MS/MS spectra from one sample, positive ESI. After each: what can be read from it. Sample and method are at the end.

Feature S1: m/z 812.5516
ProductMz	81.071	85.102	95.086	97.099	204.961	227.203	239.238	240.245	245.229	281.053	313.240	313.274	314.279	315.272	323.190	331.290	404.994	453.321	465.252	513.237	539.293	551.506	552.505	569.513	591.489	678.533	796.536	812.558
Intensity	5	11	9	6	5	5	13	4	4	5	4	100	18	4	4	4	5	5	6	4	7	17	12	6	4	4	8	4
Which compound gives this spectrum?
Peaks explained: 465.252 C22H41O8S+, 323.190 C15H31O5S+, 313.274 C19H37O3+, 95.086 C7H11+, 85.102 C6H13+, 81.071 C6H9+. Head-group and chain ions give sulfoquinovosyldiacylglycerol: SQDG 16:0_16:0, C41H78O12S, [M+NH4]+. Eluted at 927 s.

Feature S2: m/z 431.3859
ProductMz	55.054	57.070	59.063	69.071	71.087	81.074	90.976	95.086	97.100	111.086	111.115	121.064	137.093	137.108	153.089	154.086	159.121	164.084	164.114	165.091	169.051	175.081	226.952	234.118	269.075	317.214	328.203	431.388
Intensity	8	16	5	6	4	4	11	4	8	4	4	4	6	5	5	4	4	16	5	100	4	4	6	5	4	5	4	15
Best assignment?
Assigned ions: 165.091 C10H13O2+, 57.070 C4H9+. The ion is C29H51O2+. Eluted at 1009 s.

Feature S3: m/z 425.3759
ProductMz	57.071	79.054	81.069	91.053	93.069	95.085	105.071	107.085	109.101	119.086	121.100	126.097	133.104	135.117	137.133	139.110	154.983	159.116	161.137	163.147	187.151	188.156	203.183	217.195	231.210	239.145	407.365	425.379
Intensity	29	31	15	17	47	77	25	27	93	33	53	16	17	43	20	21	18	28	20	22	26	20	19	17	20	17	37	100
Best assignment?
The ion is C30H49O+. Likely class: Prenol lipids. Eluted at 1029 s.

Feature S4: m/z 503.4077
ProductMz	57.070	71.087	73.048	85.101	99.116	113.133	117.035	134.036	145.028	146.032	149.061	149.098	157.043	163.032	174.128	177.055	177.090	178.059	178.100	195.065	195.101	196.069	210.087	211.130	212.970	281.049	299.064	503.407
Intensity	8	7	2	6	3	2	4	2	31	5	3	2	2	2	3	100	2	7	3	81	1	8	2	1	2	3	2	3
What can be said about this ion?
The ion is C32H55O4+. Likely class: Cinnamic acids and derivatives. Eluted at 1041 s.

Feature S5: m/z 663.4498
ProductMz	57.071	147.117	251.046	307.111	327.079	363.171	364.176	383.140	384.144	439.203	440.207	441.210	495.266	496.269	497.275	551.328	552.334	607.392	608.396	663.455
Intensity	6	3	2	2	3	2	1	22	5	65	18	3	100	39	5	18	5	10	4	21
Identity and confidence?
Assigned ions: 495.266 C30H40O4P+, 439.203 C26H32O4P+, 383.140 C22H24O4P+. Neutral formula C42H63O4P ([M+H]+); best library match Tris(2,4-di-tert-butylphenyl)phosphate, SMILES CC(C)(C)c1cc(C(C)(C)C)ccc1OP(=O)(Oc1ccc(C(C)(C)C)cc1C(C)(C)C)Oc1ccc(C(C)(C)C)cc1C(C)(C)C. (Organic acids and derivatives > Organic phosphoric acids and derivatives). Eluted at 1064 s.

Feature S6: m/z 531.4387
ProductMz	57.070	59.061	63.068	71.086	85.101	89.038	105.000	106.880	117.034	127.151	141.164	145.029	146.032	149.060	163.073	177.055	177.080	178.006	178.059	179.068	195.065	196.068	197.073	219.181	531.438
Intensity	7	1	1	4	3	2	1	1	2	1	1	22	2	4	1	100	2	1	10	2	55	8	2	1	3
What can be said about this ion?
Main product ions: 195.065 C10H11O4+, 177.055 C10H9O3+, 145.029 C9H5O2+, 57.070 C4H9+. The ion is C34H59O4+. Likely class: Cinnamic acids and derivatives. Eluted at 1087 s.

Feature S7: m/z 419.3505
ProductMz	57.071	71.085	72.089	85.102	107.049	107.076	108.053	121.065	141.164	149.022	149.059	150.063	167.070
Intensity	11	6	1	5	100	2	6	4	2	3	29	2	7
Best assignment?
Main product ions: 167.070 C9H11O3+, 149.059 C9H9O2+, 107.049 C7H7O+, 71.085 C5H11+, 57.071 C4H9+. The ion is C27H47O3+. Likely class: Fatty Acyls. Eluted at 1114 s.

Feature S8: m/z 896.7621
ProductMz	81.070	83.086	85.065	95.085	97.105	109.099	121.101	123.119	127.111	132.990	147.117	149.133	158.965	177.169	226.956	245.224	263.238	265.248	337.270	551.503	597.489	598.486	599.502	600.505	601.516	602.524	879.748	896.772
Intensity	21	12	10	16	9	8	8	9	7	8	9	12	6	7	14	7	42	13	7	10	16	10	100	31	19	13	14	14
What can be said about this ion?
triacylglycerol; TG 54:6; C57H98O6; [M+NH4]+. Eluted at 1252 s.

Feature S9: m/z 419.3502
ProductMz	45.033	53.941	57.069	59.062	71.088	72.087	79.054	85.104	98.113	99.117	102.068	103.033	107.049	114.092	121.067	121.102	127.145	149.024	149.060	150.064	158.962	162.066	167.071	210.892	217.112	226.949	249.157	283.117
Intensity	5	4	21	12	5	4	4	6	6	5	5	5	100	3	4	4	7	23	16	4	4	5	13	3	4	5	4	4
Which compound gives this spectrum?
Likely formula C27H46O3 ([M+H]+, ion C27H47O3+). Eluted at 1297 s.
Chance of each structure for C27H46O3 [M+H]+: octadecyl 3-(4-hydroxyphenyl)propanoate, CCCCCCCCCCCCCCCCCCOC(=O)CCc1ccc(O)cc1 (34%); 3-(4-octadecoxyphenyl)propanoic acid, CCCCCCCCCCCCCCCCCCOc1ccc(CCC(=O)O)cc1 (4%); other (62%)

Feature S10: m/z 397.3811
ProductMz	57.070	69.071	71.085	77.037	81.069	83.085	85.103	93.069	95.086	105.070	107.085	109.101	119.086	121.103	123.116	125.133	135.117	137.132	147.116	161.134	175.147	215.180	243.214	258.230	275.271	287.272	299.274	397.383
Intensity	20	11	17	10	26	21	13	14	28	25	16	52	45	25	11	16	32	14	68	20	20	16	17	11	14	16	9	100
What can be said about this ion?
Assigned ions: 147.116 C11H15+, 135.117 C10H15+, 119.086 C9H11+, 109.101 C8H13+. The ion is C29H49+. Eluted at 1319 s.
Chance of each structure for C29H48 [M+H]+: C=C1C(C)CC(=CC=C2CCCC3(C)C2CCC3C(C)CCCC(C)C)CC1C (9%); C=C1C(=CC=C2CCCC3(C)C2CCC3C(C)CCCC(C)C)CC(C)CC1C (6%); other (85%)

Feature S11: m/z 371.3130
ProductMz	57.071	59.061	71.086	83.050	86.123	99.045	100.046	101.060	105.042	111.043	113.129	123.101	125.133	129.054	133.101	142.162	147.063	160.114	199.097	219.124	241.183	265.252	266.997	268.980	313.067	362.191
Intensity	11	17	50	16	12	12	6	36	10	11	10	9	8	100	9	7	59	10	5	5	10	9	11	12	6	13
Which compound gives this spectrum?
The ion is C22H43O4+. Eluted at 1364 s.

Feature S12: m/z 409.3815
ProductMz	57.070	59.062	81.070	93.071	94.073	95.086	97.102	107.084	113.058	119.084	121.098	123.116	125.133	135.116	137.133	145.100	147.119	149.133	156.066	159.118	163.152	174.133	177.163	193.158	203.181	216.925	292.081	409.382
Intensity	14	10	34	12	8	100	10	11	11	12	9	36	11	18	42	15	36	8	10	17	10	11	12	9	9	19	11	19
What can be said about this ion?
Peaks explained: 159.118 C12H15+, 137.133 C10H17+, 135.116 C10H15+, 123.116 C9H15+, 95.086 C7H11+, 81.070 C6H9+. The ion is C30H49+. Eluted at 1376 s.

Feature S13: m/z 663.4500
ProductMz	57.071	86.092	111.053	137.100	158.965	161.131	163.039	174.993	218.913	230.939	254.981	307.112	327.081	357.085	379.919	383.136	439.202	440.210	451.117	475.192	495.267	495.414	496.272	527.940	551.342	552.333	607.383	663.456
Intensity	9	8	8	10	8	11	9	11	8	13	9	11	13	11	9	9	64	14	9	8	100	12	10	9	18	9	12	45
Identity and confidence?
The ion is C42H64O4P+. Likely class: Organic phosphoric acids and derivatives. Eluted at 1554 s.
Chance of each structure for C42H63O4P [M+H]+: Tris(2,4-di-tert-butylphenyl)phosphate, CC(C)(C)c1ccc(OP(=O)(Oc2ccc(C(C)(C)C)cc2C(C)(C)C)Oc2ccc(C(C)(C)C)cc2C(C)(C)C)c(C(C)(C)C)c1 (14%); other (86%)

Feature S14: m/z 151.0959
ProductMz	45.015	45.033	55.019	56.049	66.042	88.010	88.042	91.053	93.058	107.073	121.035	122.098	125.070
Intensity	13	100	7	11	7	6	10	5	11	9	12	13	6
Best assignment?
The ion is C6H15O4+. Eluted at 1647 s.

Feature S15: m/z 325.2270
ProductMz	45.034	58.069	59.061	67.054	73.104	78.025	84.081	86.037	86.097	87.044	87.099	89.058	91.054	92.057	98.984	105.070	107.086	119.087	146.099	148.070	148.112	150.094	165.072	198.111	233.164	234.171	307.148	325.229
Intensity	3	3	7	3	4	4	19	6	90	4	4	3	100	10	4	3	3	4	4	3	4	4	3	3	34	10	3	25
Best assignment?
The precursor loses C7H8 (toluene) to 233.164. Diagnostic: 91.054 benzyl/tropylium. Formula C21H29N2O, ion [M]+. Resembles Denatonium (CC[N+](CC)(CC(=O)Nc1c(C)cccc1C)Cc1ccccc1) but not peak for peak; possibly an isomer. Compound class: Carboxylic acids and derivatives. Eluted at 1652 s.

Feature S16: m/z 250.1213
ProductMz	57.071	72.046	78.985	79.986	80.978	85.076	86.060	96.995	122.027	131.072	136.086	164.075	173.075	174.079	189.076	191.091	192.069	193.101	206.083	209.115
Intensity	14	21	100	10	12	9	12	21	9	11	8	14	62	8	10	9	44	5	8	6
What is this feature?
The ion is C9H20N3O3S+. Another ion of the same compound would help confirm this. Eluted at 1665 s.

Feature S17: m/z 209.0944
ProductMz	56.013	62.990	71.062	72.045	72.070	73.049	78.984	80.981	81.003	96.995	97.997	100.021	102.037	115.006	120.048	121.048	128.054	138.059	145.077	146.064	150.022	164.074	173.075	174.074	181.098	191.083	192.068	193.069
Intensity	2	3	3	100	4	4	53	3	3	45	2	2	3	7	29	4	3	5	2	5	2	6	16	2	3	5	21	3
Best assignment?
Likely formula C7H16N2O3S ([M+H]+, ion C7H17N2O3S+). Eluted at 1666 s.

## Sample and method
Acquired on: Bruker Daltonics maXis series
Method: diluted 1:10 injection, positive mode
Run type: pooled QC
Study: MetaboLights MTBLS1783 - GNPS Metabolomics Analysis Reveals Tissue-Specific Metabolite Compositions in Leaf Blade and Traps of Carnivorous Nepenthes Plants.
Tags: GNPS Metabolomics MetaboLights
MassIVE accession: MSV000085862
